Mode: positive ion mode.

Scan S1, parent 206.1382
102.0540 10 C4H8NO2+ (C5H12O2 lost)
112.9893 8
117.0703 10 C9H9+ (H11NO4 lost)
126.0914 13 C7H12NO+ (C2H8O3 lost)
159.0823 7
184.9542 4
188.1271 15 C9H18NO3+ (H2O lost)
206.1384 100 C9H20NO4+ precursor
ID: Tentative composition C9H20NO4+. Retention time: 2.1 min.
Ranked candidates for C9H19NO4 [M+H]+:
  Dexpanthenol, CC(C)(CO)C(O)C(=O)NCCCO (0.45)
  other (0.55)

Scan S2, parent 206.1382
110.0943 10
113.0656 4
188.1288 60 C9H18NO3+ (H2O lost)
206.1392 100 C9H20NO4+ precursor
ID: Ion formula C9H20NO4+; adduct and structure open. Retention time: 2.7 min.
Ranked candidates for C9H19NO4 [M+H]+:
  Dexpanthenol, CC(C)(CO)C(O)C(=O)NCCCO (0.26)
  2-(hydroxymethyl)-6-propylpiperidine-3,4,5-triol, CCCC1NC(CO)C(O)C(O)C1O (0.13)
  2-propylazepane-3,4,5,6-tetrol, CCCC1NCC(O)C(O)C(O)C1O (0.06)
  CCCC(O)C1NC(CO)C(O)C1O (0.03)
  other (0.52)

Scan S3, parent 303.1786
163.0712 6 C5H11N2O4+ (C6H12N4 lost)
165.0615 3
165.0882 69 C6H9N6+ (C5H14O4 lost)
166.0926 13
178.9400 4
181.0748 2
181.1217 3
195.1000 100 C9H13N3O2+•
195.8577 1
196.1030 8
209.1161 3
222.0068 3
227.0721 2
240.0916 4
241.1388 4
242.1374 3
262.9350 4
271.1508 31 C10H19N6O3+ (CH4O lost)
272.1501 2
273.1259 3
280.0830 3
284.2566 2
289.1619 7 C10H21N6O4+ (CH2 lost)
ID: Ion formula C11H23N6O4+; adduct and structure open. Retention time: 2.7 min.

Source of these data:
Sample origin: Homo sapiens
MS platform: maXis
This injection: clinical group: severe dental caries; material: saliva; dentition stage: Mixed; extract: methanol-water (4:1); method: C18 reverse phase, ESI positive, maXis
Study: Children Saliva
Accession: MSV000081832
